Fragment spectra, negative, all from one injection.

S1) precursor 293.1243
strong (>30%): 59.0138 [C2H3O2-] 131.0714 [C6H11O3-] 293.1243 [C12H21O8- (precursor)]
medium (5-30%): 71.0138 [C3H3O2-] 85.0295 [C4H5O2-] 85.0659 [C5H9O-] 89.0245 [C3H5O3-] 101.0245 [C4H5O3-] 113.0246 [C5H5O3-] 119.0350 [C4H7O4-]
Identity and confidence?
Ion formula C12H21O8-; adduct and structure open. Estimated probability 1.00. Collision energy 27.5.

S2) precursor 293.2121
strong (>30%): 121.1024 [C9H13-] 171.1027 [C9H15O3-] 275.2014 [C18H27O2- (H2O lost)] 293.2122 [C18H29O3- (precursor)]
medium (5-30%): 183.1390 276.2052
weak (<5%): 172.1057 183.1026 185.1184 [C10H17O3-] 231.2109
What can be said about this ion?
FA 18:3;O, C18H30O3, [M-H]- (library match). Collision energy 27.5.

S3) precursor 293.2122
strong (>30%): 293.2124 [C18H29O3- (precursor)]
medium (5-30%): 195.1390 [C12H19O2- (C6H10O lost)] 223.1338 [C13H19O3- (C5H10 lost)] 275.2018 [C18H27O2- (H2O lost)]
weak (<5%): 111.0818 179.1453 [C12H19O-] 196.1452 205.1234 224.1375 256.1311
What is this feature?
[M-H]- of FA 18:3;O, C18H30O3; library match, given at the level the spectrum supports. Collision energy 27.5.

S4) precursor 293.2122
strong (>30%): 293.2122 [C18H29O3- (precursor)]
medium (5-30%): 185.1181 [C10H17O3-]
weak (<5%): 57.0343 97.0660 125.0972 [C8H13O-] 141.1285 [C9H17O-] 149.0973 [C10H13O-] 197.1175 236.1052 249.2228 [C17H29O- (CO2 lost)]
What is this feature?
FA 18:3;O, C18H30O3, [M-H]- (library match). The places of the oxygens and of any double bond are not determined. Collision energy 27.5.

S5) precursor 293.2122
strong (>30%): 221.1545 [C14H21O2- (C4H8O lost)] 293.2121 [C18H29O3- (precursor)]
medium (5-30%): 57.0345 [C3H5O-] 113.0973 [C7H13O-] 220.1468 [C14H20O2-•] 236.1054
weak (<5%): 59.0138 [C2H3O2-] 71.0138 [C3H3O2-] 195.1389 [C12H19O2- (C6H10O lost)] 222.1589
Best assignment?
Ion formula C18H29O3-; adduct and structure open. Estimated probability 1.00. Collision energy 27.5.

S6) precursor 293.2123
strong (>30%): 293.2122 [C18H29O3- (precursor)]
medium (5-30%): 185.1182 [C10H17O3-] 221.1546 [C14H21O2- (C4H8O lost)] 236.1052
weak (<5%): 57.0344 [C3H5O-] 96.9601 125.0972 [C8H13O-] 149.0972 [C10H13O-] 197.1185 [C11H17O3- (C7H12 lost)] 220.1467 [C14H20O2-•]
What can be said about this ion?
Ion formula C18H29O3-; adduct and structure open. Class: Fatty Acyls. Estimated probability 1.00. Collision energy 27.5.

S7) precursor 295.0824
strong (>30%): 74.0247 119.0503 [C8H7O-] 163.0401 [C9H7O3-]
medium (5-30%): 59.0139 [C2H3O2-] 69.0346 [C4H5O-] 72.0455 101.0245 [C4H5O3-] 116.0353 131.0351 [C5H7O4-] 252.1239
Identity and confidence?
Ion formula C14H15O7-; adduct and structure open. Estimated probability 1.00. Collision energy 27.5.

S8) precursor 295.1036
strong (>30%): 59.0138 [C2H3O2-] 71.0138 [C3H3O2-] 89.0245 [C3H5O3-] 101.0245 [C4H5O3-] 295.1032 [C11H19O9- (precursor)]
medium (5-30%): 85.0295 [C4H5O2-] 113.0246 [C5H5O3-] 119.0350 [C4H7O4-]
weak (<5%): 58.0060 72.9930 [C2HO3-]
Best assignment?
Ion formula C11H19O9-; adduct and structure open. Estimated probability 1.00. Collision energy 27.5.

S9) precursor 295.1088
strong (>30%): 116.0506 [C8H6N-] 150.0196 [C7H4NO3-]
medium (5-30%): 118.0298 [C7H4NO-] 138.0197 [C6H4NO3-] 146.0249 280.0855
weak (<5%): 117.0540 178.0511 295.1088 [C17H15N2O3- (precursor)]
Best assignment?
Level 4: C17H16N2O3 | [M-H]-. Collision energy 27.5.

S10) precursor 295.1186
strong (>30%): 189.1284 [C13H17O-] 251.1287 [C14H19O4- (CO2 lost)] 295.1186 [C15H19O6- (precursor)]
medium (5-30%): 95.0502 [C6H7O-] 111.0452 [C6H7O2-] 113.0610 [C6H9O2-] 121.0658 [C8H9O-] 139.0767 [C8H11O2-] 149.0970 [C10H13O-] 207.1390 [C13H19O2- (C2O4 lost)]
What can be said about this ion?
Ion C15H19O6-, likely [M-H]- of C15H20O6; structure open. Class: Prenol lipids. Estimated probability 1.00. Collision energy 27.5.
Candidates for C15H20O6 [M-H]-, with the chance of each: CC(C=CC1(O)C2(C)CC(O)CC1(C)C(=O)O2)=CC(=O)O, p=0.10; other, p=0.90

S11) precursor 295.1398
strong (>30%): 59.0138 [C2H3O2-]
weak (<5%): 101.0247 235.1185 [C10H19O6- (C2H4O2 lost)]
What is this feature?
Ion formula C12H23O8-; adduct and structure open. Estimated probability 1.00. Collision energy 27.5.

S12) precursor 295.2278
strong (>30%): 295.2278 [C18H31O3- (precursor)]
medium (5-30%): 171.1027 [C9H15O3-] 277.2172 [C18H29O2- (H2O lost)]
weak (<5%): 57.0344 59.0138 [C2H3O2-] 155.1440 183.1029 195.1386 251.2374 278.2200
What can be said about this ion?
Level 3: C18H32O3 | [M-H]- | FA 18:2;O or isomer. Collision energy 27.5.

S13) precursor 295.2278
strong (>30%): 171.1027 [C9H15O3-] 277.2172 [C18H29O2- (H2O lost)] 295.2278 [C18H31O3- (precursor)]
weak (<5%): 57.0344 59.0137 [C2H3O2-] 125.0974 [C8H13O-] 141.1283 172.1066 183.1025 278.2205
Which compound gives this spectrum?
C18H32O3, seen as [M-H]-: FA 18:2;O. Collision energy 27.5.

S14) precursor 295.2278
strong (>30%): 295.2278 [C18H31O3- (precursor)]
medium (5-30%): 195.1391 [C12H19O2-] 277.2171 [C18H29O2- (H2O lost)]
weak (<5%): 57.0344 [C3H5O-] 59.0137 [C2H3O2-] 113.0975 [C7H13O-] 171.1024 [C9H15O3-] 196.1425 277.1834 278.2202
Annotation?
Ion formula C18H31O3-; adduct and structure open. Estimated probability 1.00. Collision energy 27.5.

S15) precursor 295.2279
strong (>30%): 295.2277 [C18H31O3- (precursor)]
medium (5-30%): 98.9559 141.1287 [C9H17O-] 249.2222 [C17H29O- (CH2O2 lost)]
weak (<5%): 59.0135 [C2H3O2-] 96.9601 98.9642 127.1130 [C8H15O-] 155.1444 [C10H19O-] 277.2166
Annotation?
Ion formula C18H31O3-; adduct and structure open. Estimated probability 1.00. Collision energy 27.5.

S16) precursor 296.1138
strong (>30%): 74.0247 [C2H4NO2-] 177.0922 [C11H13O2-] 296.1140 [C14H18NO6- (precursor)]
medium (5-30%): 59.0138 [C2H3O2-] 83.0503 [C5H7O-] 95.0503 [C6H7O-] 109.0659 [C7H9O-] 135.0817 [C9H11O-] 221.0817 [C12H13O4- (C2H5NO2 lost)] 236.0929 [C12H14NO4- (C2H4O2 lost)]
What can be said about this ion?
Ion formula C14H18NO6-; adduct and structure open. Estimated probability 0.99. Collision energy 27.5.

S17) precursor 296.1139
strong (>30%): 74.0247 [C2H4NO2-]
medium (5-30%): 72.0455 [C3H6NO-] 116.0353 [C4H6NO3-] 119.0503 [C8H7O-] 120.0537 134.0473 163.0402 [C9H7O3-] 164.0435 252.1242 [C13H18NO4- (CO2 lost)] 296.1138 [C14H18NO6- (precursor)]
What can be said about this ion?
Ion C14H18NO6-, likely [M-H]- of C14H19NO6; structure open. Estimated probability 0.99. Collision energy 27.5.
Candidates for C14H19NO6 [M-H]-, with the chance of each: O=C(O)CC=CCC1C(=O)CCC1CC(=O)NCC(=O)O (in silico), p=0.13; other, p=0.87

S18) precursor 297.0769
strong (>30%): 145.0296 [C9H5O2-]
medium (5-30%): 117.0347 [C8H5O-] 146.0331 151.0402 [C8H7O3-]
weak (<5%): 123.0452 150.0322 297.0768 [C17H13O5- (precursor)]
Which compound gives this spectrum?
Ion C17H13O5-, likely [M-H]- of C17H14O5; structure open. Estimated probability 0.93. Collision energy 27.5.

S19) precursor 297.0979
strong (>30%): 71.0139 [C3H3O2-] 119.0867 [C9H11-] 181.0871 [C10H13O3-]
medium (5-30%): 93.0709 [C7H9-] 115.0038 [C4H3O4-] 135.0449 [C8H7O2-] 163.0765 [C10H11O2-] 182.0900
weak (<5%): 59.0137 120.0898
Annotation?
Ion C14H17O7-, likely [M-H]- of C14H18O7; structure open. Estimated probability 0.95. Collision energy 27.5.

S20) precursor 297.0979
strong (>30%): 71.0138 [C3H3O2-] 119.0867 [C9H11-] 181.0870 [C10H13O3-]
medium (5-30%): 59.0136 [C2H3O2-] 93.0710 [C7H9-] 115.0036 [C4H3O4-] 135.0452 [C8H7O2-] 163.0764 [C10H11O2-] 182.0896
weak (<5%): 145.0292
What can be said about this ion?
Ion C14H17O7-, likely [M-H]- of C14H18O7; structure open. Estimated probability 0.95. Collision energy 27.5.

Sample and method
Species named by the depositors: Perilla frutescens
Mass spectrometer: Q Exactive
Data set: Reference metabolome of Perilla frutescens, several tissues, redundant spectra removed
